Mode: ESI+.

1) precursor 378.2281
m/z 229.1225; int 1000; label C15H17O2+ / m/z 201.1274; int 614; label C14H17O+ / m/z 314.2108; int 447; label C20H28NO2+ (loss of CH2O2 + H2O) / m/z 86.0965; int 445; label C5H12N+ / m/z 247.1331; int 437; label C15H19O3+ / m/z 219.1384; int 408; label C14H19O2+ / m/z 360.2173; int 303; label C21H30NO4+ (loss of H2O) / m/z 332.2216; int 216; label C20H30NO3+ (loss of CH2O2) / m/z 201.0911; int 214; label C13H13O2+ / m/z 151.0753; int 185; label C9H11O2+
What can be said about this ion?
Likely formula C21H31NO5 ([M+H]+, ion C21H32NO5+). Confidence 0.97. It comes off at 214 s.

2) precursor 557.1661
m/z 177.0548; int 1000; label C10H9O3+ / m/z 145.0285; int 222; label C9H5O2+ / m/z 169.0496; int 135; label C8H9O4+ / m/z 117.0334; int 34 / m/z 109.0284; int 34 / m/z 303.0865; int 33
Identity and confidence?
Composition C28H29O12+; not identified further. Likely class: Cinnamic acids and derivatives. Confidence 0.91. It comes off at 215 s.

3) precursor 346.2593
m/z 275.2001; int 1000; label C18H27O2+ (loss of H9NO3) / m/z 195.1380; int 752 / m/z 81.0700; int 581; label C6H9+ / m/z 173.1176; int 494; label C9H17O3+ / m/z 107.0856; int 453; label C8H11+ / m/z 149.1325; int 426; label C11H17+ / m/z 133.1012; int 376; label C10H13+ / m/z 213.1484; int 354; label C12H21O3+ / m/z 93.0699; int 329; label C7H9+ / m/z 109.1012; int 272; label C8H13+
Best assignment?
Likely formula C18H32O5 ([M+NH4]+, ion C18H36NO5+). Confidence 0.98. It comes off at 216 s.

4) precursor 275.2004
m/z 275.2000; int 1000; label C18H27O2+ (precursor) / m/z 133.1012; int 332; label C10H13+ / m/z 105.0699; int 315; label C8H9+ / m/z 119.0855; int 223; label C9H11+ / m/z 147.1169; int 216; label C11H15+ / m/z 81.0699; int 116; label C6H9+ / m/z 91.0543; int 113; label C7H7+ / m/z 257.1898; int 104; label C18H25O+ (loss of H2O) / m/z 145.1012; int 101; label C11H13+ / m/z 79.0545; int 98; label C6H7+
Which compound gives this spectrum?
Composition C18H27O2+; not identified further. Likely class: Fatty Acyls. Confidence 1.00. Possibly an in-source product of scan 3. It comes off at 216 s.

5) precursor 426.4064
m/z 338.3051; int 1000; label C21H40NO2+ (loss of C4H12N2) / m/z 426.4056; int 556; label C25H52N3O2+ (precursor) / m/z 409.3791; int 456; label C25H49N2O2+ (loss of NH3) / m/z 355.3322; int 31
Which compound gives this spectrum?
Likely formula C25H51N3O2 ([M+H]+, ion C25H52N3O2+). Confidence 0.91. It comes off at 216 s.
Ranked candidates for C25H51N3O2 [M+H]+: CCCCCCCCCC(=O)CCCCCCCC(=O)NCCCNCCCCN (in silico) (0.09); CCCCCCCCCCC(=O)CCCCCCC(=O)NCCCNCCCCN (in silico) (0.04); other (0.87)

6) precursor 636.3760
m/z 263.1389; int 1000; label C14H19N2O3+ / m/z 120.0808; int 310; label C8H10N+ / m/z 233.1651; int 266; label C14H21N2O+ / m/z 86.0966; int 242; label C5H12N+ / m/z 261.1594; int 162; label C15H21N2O2+ / m/z 217.1345; int 129; label C13H17N2O+ / m/z 376.2247; int 121 / m/z 245.1280; int 96; label C14H17N2O2+ / m/z 410.2048; int 31 / m/z 166.0864; int 30
Identity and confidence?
Likely formula C35H49N5O6 ([M+H]+, ion C35H50N5O6+). Likely class: Polypeptides. Confidence 0.98. It comes off at 217 s.

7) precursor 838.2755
m/z 177.0547; int 1000; label C10H9O3+ / m/z 303.0858; int 217; label C16H15O6+ / m/z 145.0286; int 149; label C9H5O2+ / m/z 109.0285; int 96; label C6H5O2+ / m/z 127.0393; int 66; label C6H7O3+ / m/z 515.1569; int 47; label C26H27O11+ / m/z 86.0965; int 22
What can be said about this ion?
[M+NH4]+ of C38H44O20: Smiglaside C (Not validated), COc1cc(C=CC(=O)OCC2OC(CO)(OC3OC(COC(C)=O)C(OC(C)=O)C(O)C3OC(C)=O)C(OC(=O)C=Cc3ccc(O)c(OC)c3)C2O)ccc1O, or an isomer much like it. Confidence 0.99. It comes off at 224 s.
Ranked candidates for C38H44O20 [M+NH4]+: Smiglaside C (Not validated), COc1cc(C=CC(=O)OCC2OC(CO)(OC3OC(COC(C)=O)C(OC(C)=O)C(O)C3OC(C)=O)C(OC(=O)C=Cc3ccc(O)c(OC)c3)C2O)ccc1O (0.35); COc1cc(C=CC(=O)OCC2OC(COC(C)=O)(OC3OC(COC(C)=O)C(O)C(O)C3O)C(OC(=O)C=Cc3ccc(O)c(OC)c3)C2OC(C)=O)ccc1O (0.03); other (0.62)

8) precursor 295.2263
m/z 277.2158; int 1000; label C18H29O2+ (loss of H2O) / m/z 151.1118; int 417; label C10H15O+ / m/z 81.0700; int 368; label C6H9+ / m/z 295.2262; int 351; label C18H31O3+ (precursor) / m/z 99.0805; int 345; label C6H11O+ / m/z 93.0699; int 320; label C7H9+ / m/z 95.0855; int 297; label C7H11+ / m/z 107.0856; int 288; label C8H11+ / m/z 111.0805; int 279; label C7H11O+ / m/z 147.1168; int 260; label C11H15+
What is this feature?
Composition C18H31O3+; not identified further. May be an in-source fragment. Confidence 1.00. It comes off at 226 s.

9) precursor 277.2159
m/z 277.2159; int 1000; label C18H29O2+ (precursor) / m/z 93.0699; int 327; label C7H9+ / m/z 81.0700; int 228; label C6H9+ / m/z 135.1169; int 210; label C10H15+ / m/z 107.0855; int 199; label C8H11+ / m/z 121.1013; int 180; label C9H13+ / m/z 163.1120; int 172; label C11H15O+ / m/z 95.0856; int 172; label C7H11+ / m/z 79.0544; int 157; label C6H7+ / m/z 151.1118; int 142; label C10H15O+
Which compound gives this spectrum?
Composition C18H29O2+; not identified further. May be an in-source fragment. Confidence 1.00. Co-elutes with scan 8, which gives this ion as a fragment: possibly formed in the source. It comes off at 227 s.

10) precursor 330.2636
m/z 277.2156; int 1000; label C18H29O2+ (loss of 2 H2O + NH3) / m/z 173.1172; int 847; label C9H17O3+ / m/z 195.1379; int 767 / m/z 295.2260; int 538; label C18H31O3+ (loss of H2O + NH3) / m/z 149.1325; int 530; label C11H17+ / m/z 109.1013; int 481; label C8H13+ / m/z 81.0700; int 478; label C6H9+ / m/z 93.0700; int 298; label C7H9+ / m/z 155.1068; int 292; label C9H15O2+ / m/z 189.1121; int 277; label C9H17O4+
Which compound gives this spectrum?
Likely formula C18H32O4 ([M+NH4]+, ion C18H36NO4+). Confidence 0.94. It comes off at 227 s.

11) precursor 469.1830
m/z 469.1835; int 1000; label C24H30NaO8+ (precursor) / m/z 133.0649; int 134; label C9H9O+ / m/z 319.1145; int 124; label C15H20NaO6+ / m/z 111.0440; int 18; label C6H7O2+ / m/z 225.1742; int 16 / m/z 113.0590; int 13; label C6H9O2+
Identity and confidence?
Composition C24H30NaO8+; not identified further. Confidence 0.92. It comes off at 243 s.
Ranked candidates for C24H30O8 [M+Na]+: Ajugareptansone B, CC(=O)OCC12C(OC(C)=O)CC(C)C(C)(CCC3=CC(=O)OC3)C1C(=O)C=CC21CO1 (0.14); other (0.86)

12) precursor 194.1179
m/z 194.1177; int 1000; label C11H16NO2+ (precursor) / m/z 135.0441; int 449; label C8H7O2+ (loss of C3H9N) / m/z 138.0550; int 168; label C7H8NO2+ (loss of C4H8) / m/z 148.1121; int 69; label C10H14N+ (loss of CH2O2) / m/z 94.0652; int 51; label C6H8N+ / m/z 110.0602; int 51; label C6H8NO+ (loss of C5H8O) / m/z 166.0497; int 37 / m/z 107.0490; int 33; label C7H7O+ (loss of C4H9NO) / m/z 82.0653; int 23; label C5H8N+ / m/z 95.0491; int 12
Best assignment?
Composition C11H16NO2+; not identified further. Likely class: Carboxylic acids and derivatives. May be an in-source fragment. Confidence 1.00. It comes off at 245 s.

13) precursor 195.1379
m/z 81.0701; int 1000; label C6H9+ / m/z 93.0700; int 631; label C7H9+ / m/z 149.1325; int 416; label C11H17+ (loss of CH2O2) / m/z 135.1168; int 382; label C10H15+ (loss of C2H4O2) / m/z 107.0856; int 357; label C8H11+ (loss of C4H8O2) / m/z 195.1384; int 342; label C12H19O2+ (precursor) / m/z 95.0856; int 328; label C7H11+ / m/z 79.0544; int 323; label C6H7+ / m/z 133.1012; int 306; label C10H13+ (loss of C2H6O2) / m/z 159.1168; int 286; label C12H15+ (loss of 2 H2O)
Identity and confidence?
Composition C12H19O2+; not identified further. Confidence 1.00. It comes off at 246 s.

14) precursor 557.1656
m/z 177.0547; int 1000; label C10H9O3+ / m/z 145.0285; int 232; label C9H5O2+ / m/z 169.0496; int 149; label C8H9O4+ / m/z 303.0857; int 32 / m/z 117.0335; int 31 / m/z 109.0286; int 28 / m/z 285.0758; int 27
Annotation?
Composition C28H29O12+; not identified further. Likely class: Cinnamic acids and derivatives. Confidence 0.91. It comes off at 251 s.

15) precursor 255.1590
m/z 195.1381; int 1000; label C12H19O2+ (loss of C2H4O2) / m/z 109.1013; int 145; label C8H13+ / m/z 139.0754; int 108; label C8H11O2+ / m/z 151.1482; int 107; label C11H19+ / m/z 149.1328; int 104; label C11H17+ / m/z 255.1593; int 92; label C14H23O4+ (precursor) / m/z 167.1430; int 83; label C11H19O+ (loss of C3H4O3) / m/z 137.0961; int 52; label C9H13O+ / m/z 191.1433; int 43; label C13H19O+ (loss of CH2O2 + H2O) / m/z 193.1586; int 40
Annotation?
Composition C14H23O4+; not identified further. Confidence 0.99. It comes off at 251 s.

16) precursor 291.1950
m/z 291.1946; int 1000; label C18H27O3+ (precursor) / m/z 273.1847; int 797; label C18H25O2+ (loss of H2O) / m/z 135.0805; int 706; label C9H11O+ / m/z 119.0857; int 542; label C9H11+ / m/z 81.0701; int 466; label C6H9+ / m/z 145.1012; int 351; label C11H13+ / m/z 109.0648; int 323; label C7H9O+ / m/z 107.0855; int 320; label C8H11+ / m/z 131.0858; int 268; label C10H11+ / m/z 79.0545; int 258; label C6H7+
Annotation?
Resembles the [M+H-2H2O]+ spectrum of FA 18:2;O3 (m/z 293.2111); the precursor differs by -H2. (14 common, 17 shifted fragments) That gives C18H27O3+. The scaffold is a hypothesis. It comes off at 254 s.

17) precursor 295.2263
m/z 277.2160; int 1000; label C18H29O2+ (loss of H2O) / m/z 111.0804; int 361; label C7H11O+ / m/z 81.0701; int 357; label C6H9+ / m/z 295.2262; int 314; label C18H31O3+ (precursor) / m/z 133.1011; int 263; label C10H13+ / m/z 93.0699; int 253; label C7H9+ / m/z 107.0855; int 250; label C8H11+ / m/z 109.1012; int 232; label C8H13+ / m/z 95.0854; int 231; label C7H11+ / m/z 151.1120; int 220; label C10H15O+
Which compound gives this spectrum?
Composition C18H31O3+; not identified further. Confidence 1.00. It comes off at 255 s.

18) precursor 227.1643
m/z 81.0701; int 1000; label C6H9+ / m/z 95.0856; int 589; label C7H11+ / m/z 93.0699; int 517; label C7H9+ / m/z 135.1169; int 508; label C10H15+ (loss of C3H8O3) / m/z 159.1170; int 468; label C12H15+ (loss of CH8O3) / m/z 149.1326; int 333; label C11H17+ (loss of C2H6O3) / m/z 79.0544; int 253; label C6H7+ / m/z 107.0856; int 246; label C8H11+ / m/z 133.1013; int 232; label C10H13+ (loss of C3H10O3) / m/z 117.0700; int 188; label C9H9+
What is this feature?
Composition C13H23O3+; not identified further. Confidence 1.00. It comes off at 258 s.

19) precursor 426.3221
m/z 380.3161; int 1000; label C23H42NO3+ (loss of CH2O2) / m/z 426.3214; int 988; label C24H44NO5+ (precursor) / m/z 86.0965; int 125; label C5H12N+ / m/z 362.3055; int 109; label C23H40NO2+ (loss of CH2O2 + H2O) / m/z 408.3125; int 108; label C24H42NO4+ (loss of H2O) / m/z 250.1796; int 96; label C15H24NO2+ / m/z 268.1902; int 92; label C15H26NO3+ / m/z 277.2158; int 56; label C18H29O2+ / m/z 294.2414; int 56; label C18H32NO2+ / m/z 81.0701; int 55; label C6H9+
What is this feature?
Likely formula C24H43NO5 ([M+H]+, ion C24H44NO5+). Confidence 0.91. It comes off at 261 s.

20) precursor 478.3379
m/z 460.3270; int 1000; label C24H46NO7+ (loss of H2O) / m/z 206.1024; int 896; label C8H16NO5+ / m/z 478.3377; int 553; label C24H48NO8+ (precursor) / m/z 442.3164; int 451; label C24H44NO6+ (loss of 2 H2O) / m/z 340.2849; int 257; label C20H38NO3+ / m/z 86.0601; int 216; label C4H8NO+ / m/z 424.3060; int 178; label C24H42NO5+ (loss of 3 H2O) / m/z 188.0918; int 150; label C8H14NO4+ / m/z 84.0445; int 142; label C4H6NO+ / m/z 97.0286; int 127; label C5H5O2+
What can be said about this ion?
Likely formula C24H47NO8 ([M+H]+, ion C24H48NO8+). Confidence 0.96. It comes off at 269 s.

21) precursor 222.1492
m/z 176.1434; int 1000; label C12H18N+ (loss of CH2O2) / m/z 121.0887; int 217; label C8H11N+• / m/z 222.1488; int 189; label C13H20NO2+ (precursor) / m/z 122.0964; int 27 / m/z 120.0809; int 21
Best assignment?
Composition C13H20NO2+; not identified further. Confidence 1.00. It comes off at 269 s.

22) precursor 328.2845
m/z 328.2844; int 1000; label C19H38NO3+ (precursor) / m/z 310.2735; int 266; label C19H36NO2+ (loss of H2O) / m/z 296.2581; int 258; label C18H34NO2+ (loss of CH4O) / m/z 278.2473; int 116; label C18H32NO+ (loss of CH6O2) / m/z 81.0700; int 77; label C6H9+ / m/z 95.0856; int 59; label C7H11+ / m/z 109.1013; int 57; label C8H13+ / m/z 93.0700; int 55; label C7H9+ / m/z 310.1273; int 45 / m/z 107.0854; int 45; label C8H11+
Best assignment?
Composition C19H38NO3+; not identified further. Confidence 1.00. It comes off at 273 s.
Ranked candidates for C19H37NO3 [M+H]+: methyl 12-(5-hydroxy-6-methylpiperidin-2-yl)dodecanoate, COC(=O)CCCCCCCCCCCC1CCC(O)C(C)N1 (0.08); CCCCCCC(O)CC1NC1CCCCCCCC(=O)OC (0.03); other (0.89)

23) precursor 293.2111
m/z 275.2002; int 1000; label C18H27O2+ (loss of H2O) / m/z 149.0963; int 414; label C10H13O+ / m/z 107.0492; int 329; label C7H7O+ / m/z 107.0855; int 323; label C8H11+ / m/z 151.1120; int 279; label C10H15O+ / m/z 293.2111; int 264; label C18H29O3+ (precursor) / m/z 105.0700; int 247; label C8H9+ / m/z 95.0492; int 215; label C6H7O+ / m/z 133.1011; int 213; label C10H13+ / m/z 93.0700; int 206; label C7H9+
What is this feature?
Composition C18H29O3+; not identified further. Confidence 1.00. It comes off at 273 s.

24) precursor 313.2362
m/z 95.0856; int 1000; label C7H11+ / m/z 81.0701; int 879; label C6H9+ / m/z 277.2156; int 843; label C18H29O2+ (loss of 2 H2O) / m/z 121.1013; int 839; label C9H13+ / m/z 93.0699; int 787; label C7H9+ / m/z 173.1325; int 683 / m/z 135.1169; int 673; label C10H15+ / m/z 107.0855; int 611; label C8H11+ / m/z 149.1328; int 528; label C11H17+ / m/z 109.1013; int 462; label C8H13+
Which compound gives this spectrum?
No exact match. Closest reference: 8-hydroxy-8-(3-octyloxiran-2-yl)octanoic acid, CCCCCCCCC1OC1C(O)CCCCCCC(=O)O ([M+H]+ 315.2530), shifted by -2.0157 (-H2). (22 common, 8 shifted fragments) Likely C18H32O4, observed as [M+H]+. Treat the relationship as a lead only. It comes off at 274 s.

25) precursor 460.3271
m/z 424.3060; int 1000; label C24H42NO5+ (loss of 2 H2O) / m/z 442.3165; int 458; label C24H44NO6+ (loss of H2O) / m/z 394.2955; int 327; label C23H40NO4+ (loss of CH6O3) / m/z 406.2953; int 296; label C24H40NO4+ (loss of 3 H2O) / m/z 262.2528; int 127; label C18H32N+ / m/z 280.2632; int 125; label C18H34NO+ / m/z 304.2630; int 110 / m/z 274.2527; int 110 / m/z 414.3008; int 89 / m/z 81.0691; int 73; label C6H9+
Identity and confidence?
Likely formula C24H45NO7 ([M+H]+, ion C24H46NO7+). Confidence 0.70. It comes off at 278 s.

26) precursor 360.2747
m/z 293.2109; int 1000; label C18H29O3+ (loss of CH9NO2) / m/z 99.0805; int 504; label C6H11O+ / m/z 151.1120; int 375; label C10H15O+ / m/z 195.1380; int 319; label C12H19O2+ / m/z 275.2003; int 240; label C18H27O2+ (loss of CH11NO3) / m/z 155.1065; int 190; label C9H15O2+ / m/z 95.0855; int 144; label C7H11+ / m/z 177.1270; int 124; label C12H17O+ / m/z 81.0700; int 121; label C6H9+ / m/z 109.1016; int 119; label C8H13+
Annotation?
Likely formula C19H34O5 ([M+NH4]+, ion C19H38NO5+). Confidence 0.99. It comes off at 282 s.

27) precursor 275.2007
m/z 173.1326; int 1000; label C13H17+ / m/z 275.1997; int 431; label C18H27O2+ (precursor) / m/z 159.1168; int 428; label C12H15+ / m/z 119.0855; int 380; label C9H11+ / m/z 157.1012; int 354; label C12H13+ / m/z 199.1482; int 350; label C15H19+ (loss of C3H8O2) / m/z 133.1012; int 349; label C10H13+ / m/z 121.1013; int 333; label C9H13+ / m/z 135.0804; int 324; label C9H11O+ / m/z 131.0857; int 292; label C10H11+
What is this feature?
Composition C18H27O2+; not identified further. Likely class: Prenol lipids. Confidence 1.00. It comes off at 283 s.

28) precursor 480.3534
m/z 462.3427; int 1000; label C24H48NO7+ (loss of H2O) / m/z 206.1025; int 888; label C8H16NO5+ / m/z 480.3535; int 515; label C24H50NO8+ (precursor) / m/z 444.3321; int 484; label C24H46NO6+ (loss of 2 H2O) / m/z 342.3004; int 260; label C20H40NO3+ / m/z 86.0601; int 194; label C4H8NO+ / m/z 426.3221; int 178; label C24H44NO5+ (loss of 3 H2O) / m/z 97.0285; int 161; label C5H5O2+ / m/z 84.0445; int 149; label C4H6NO+ / m/z 324.2898; int 131
Identity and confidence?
Likely formula C24H49NO8 ([M+H]+, ion C24H50NO8+). Confidence 0.98. It comes off at 284 s.

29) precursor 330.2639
m/z 81.0701; int 1000; label C6H9+ / m/z 173.1175; int 894; label C9H17O3+ / m/z 109.1013; int 886; label C8H13+ / m/z 277.2159; int 711; label C18H29O2+ (loss of 2 H2O + NH3) / m/z 155.1067; int 585; label C9H15O2+ / m/z 95.0856; int 543; label C7H11+ / m/z 93.0700; int 500; label C7H9+ / m/z 295.2263; int 457; label C18H31O3+ (loss of H2O + NH3) / m/z 119.0855; int 367; label C9H11+ / m/z 107.0856; int 355; label C8H11+
What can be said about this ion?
Likely formula C18H32O4 ([M+NH4]+, ion C18H36NO4+). Confidence 0.97. It comes off at 287 s.

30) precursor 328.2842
m/z 328.2847; int 1000; label C19H38NO3+ (precursor) / m/z 280.2635; int 224; label C18H34NO+ (loss of CH4O2) / m/z 282.2065; int 223 / m/z 310.2738; int 218; label C19H36NO2+ (loss of H2O) / m/z 81.0701; int 192; label C6H9+ / m/z 95.0856; int 174; label C7H11+ / m/z 250.1800; int 144 / m/z 86.0601; int 117; label C4H8NO+ / m/z 292.2632; int 115; label C19H34NO+ (loss of 2 H2O) / m/z 109.1011; int 113; label C8H13+
What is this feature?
Composition C19H38NO3+; not identified further. Confidence 0.99. It comes off at 295 s.

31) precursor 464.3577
m/z 446.3477; int 1000; label C24H48NO6+ (loss of H2O) / m/z 428.3371; int 732; label C24H46NO5+ (loss of 2 H2O) / m/z 326.3052; int 457; label C20H40NO2+ / m/z 308.2943; int 292 / m/z 410.3275; int 242; label C24H44NO4+ (loss of 3 H2O) / m/z 284.2943; int 241; label C18H38NO+ / m/z 464.3598; int 240; label C24H50NO7+ (precursor) / m/z 97.0285; int 154; label C5H5O2+ / m/z 278.2839; int 119 / m/z 368.3160; int 117; label C22H42NO3+ (loss of C2H8O4)
Identity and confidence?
Likely formula C24H49NO7 ([M+H]+, ion C24H50NO7+). Confidence 0.99. It comes off at 295 s.

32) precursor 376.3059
m/z 173.1174; int 1000; label C9H17O3+ / m/z 187.1329; int 725; label C10H19O3+ / m/z 241.1788; int 496 / m/z 109.1012; int 460; label C8H13+ / m/z 277.2159; int 423; label C18H29O2+ (loss of C2H13NO3) / m/z 155.1067; int 403; label C9H15O2+ / m/z 177.1275; int 364; label C12H17O+ / m/z 81.0700; int 363; label C6H9+ / m/z 203.1278; int 356; label C10H19O4+ / m/z 125.0961; int 354; label C8H13O+
Identity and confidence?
Likely formula C20H38O5 ([M+NH4]+, ion C20H42NO5+). Likely class: Fatty Acyls. Confidence 0.96. It comes off at 298 s.

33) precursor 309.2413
m/z 277.2158; int 1000; label C18H29O2+ (loss of CH4O) / m/z 99.0805; int 521; label C6H11O+ / m/z 93.0699; int 468; label C7H9+ / m/z 125.0961; int 396; label C8H13O+ / m/z 151.1118; int 394; label C10H15O+ / m/z 107.0856; int 378; label C8H11+ / m/z 81.0701; int 364; label C6H9+ / m/z 95.0855; int 316; label C7H11+ / m/z 97.1012; int 302; label C7H13+ / m/z 135.1167; int 288; label C10H15+
Identity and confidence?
Composition C19H33O3+; not identified further. Likely class: Fatty Acyls. Confidence 1.00. It comes off at 298 s.

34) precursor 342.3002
m/z 88.0758; int 1000; label C4H10NO+ / m/z 342.3008; int 528; label C20H40NO3+ (precursor) / m/z 280.2632; int 427; label C18H34NO+ (loss of C2H6O2) / m/z 298.2736; int 374; label C18H36NO2+ (loss of C2H4O) / m/z 95.0856; int 155; label C7H11+ / m/z 81.0700; int 142; label C6H9+ / m/z 83.0856; int 63; label C6H11+ / m/z 93.0699; int 63; label C7H9+ / m/z 250.2525; int 56; label C17H32N+ (loss of C3H8O3) / m/z 79.0544; int 55; label C6H7+
Best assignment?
Composition C20H40NO3+; not identified further. Confidence 0.97. It comes off at 299 s.

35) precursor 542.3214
m/z 146.9819; int 1000; label C2H5NaO4P+ / m/z 483.2483; int 643; label C23H41NaO7P+ (loss of C3H9N) / m/z 337.2737; int 335; label C21H37O3+ / m/z 542.3217; int 318; label C26H50NNaO7P+ (precursor) / m/z 86.0965; int 299; label C5H12N+ / m/z 81.0700; int 87; label C6H9+ / m/z 95.0856; int 82; label C7H11+ / m/z 104.1070; int 79; label C5H14NO+ / m/z 359.2559; int 73; label C21H36NaO3+ / m/z 109.1013; int 41; label C8H13+
Which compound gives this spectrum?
Likely formula C26H50NO7P ([M+Na]+, ion C26H50NNaO7P+). Likely class: Glycerophospholipids. Confidence 0.98. It comes off at 301 s.

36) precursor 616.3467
m/z 313.2732; int 1000; label C19H37O3+ / m/z 532.3035; int 297; label C26H47NO8P+ (loss of CH8O4) / m/z 188.0918; int 287; label C8H14NO4+ / m/z 514.2929; int 230; label C26H45NO7P+ / m/z 122.0601; int 188; label C7H8NO+ / m/z 140.0707; int 152; label C7H10NO2+ / m/z 152.0707; int 132; label C8H10NO2+ / m/z 220.0371; int 119; label C7H11NO5P+ / m/z 106.0653; int 61; label C7H8N+ / m/z 170.0812; int 56; label C8H12NO3+
Identity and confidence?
Likely formula C27H54NO12P ([M+H]+, ion C27H55NO12P+). Likely class: Glycerophospholipids. Confidence 0.95. It comes off at 302 s.
Ranked candidates for C27H54NO12P [M+H]+: CCCCCCCCCCCCCCCC(=O)OCC(O)COP(=O)(O)OCCNCC1(O)OCC(O)C(O)C1O (0.24); CCCCCCCCCCCCCCCC(=O)OC(CO)COP(=O)(O)OCCNCC1(O)OCC(O)C(O)C1O (0.09); other (0.67)

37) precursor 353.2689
m/z 261.2213; int 1000; label C18H29O+ (loss of C3H8O3) / m/z 81.0701; int 557; label C6H9+ / m/z 95.0856; int 499; label C7H11+ / m/z 109.1013; int 334; label C8H13+ / m/z 93.0700; int 314; label C7H9+ / m/z 243.2106; int 304; label C18H27+ / m/z 135.1169; int 281; label C10H15+ / m/z 121.1013; int 269; label C9H13+ / m/z 107.0856; int 250; label C8H11+ / m/z 149.1327; int 224; label C11H17+
Identity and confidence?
Composition C21H37O4+; not identified further. Confidence 1.00. It comes off at 303 s.

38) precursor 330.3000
m/z 330.3003; int 1000; label C19H40NO3+ (precursor) / m/z 282.2788; int 462; label C18H36NO+ (loss of CH4O2) / m/z 295.2267; int 328 / m/z 294.2788; int 254; label C19H36NO+ (loss of 2 H2O) / m/z 312.2888; int 243; label C19H38NO2+ (loss of H2O) / m/z 277.2161; int 151 / m/z 300.2891; int 143; label C18H38NO2+ (loss of CH2O) / m/z 86.0600; int 129; label C4H8NO+ / m/z 264.2690; int 102; label C18H34N+ (loss of CH6O3) / m/z 95.0856; int 97; label C7H11+
What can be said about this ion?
Composition C19H40NO3+; not identified further. Confidence 0.99. It comes off at 304 s.

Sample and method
Source: Zea mays, Bacillus subtilis
Acquired on: Q-Exactive
Study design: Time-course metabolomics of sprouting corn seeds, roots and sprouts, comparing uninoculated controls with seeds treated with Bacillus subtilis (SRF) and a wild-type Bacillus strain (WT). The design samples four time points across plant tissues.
Preparation in this study: Plant tissue extracts analysed by untargeted LC-MS/MS on a Q-Exactive.
Time: time point T4
Material: seed
Project: Corn Time Laps II
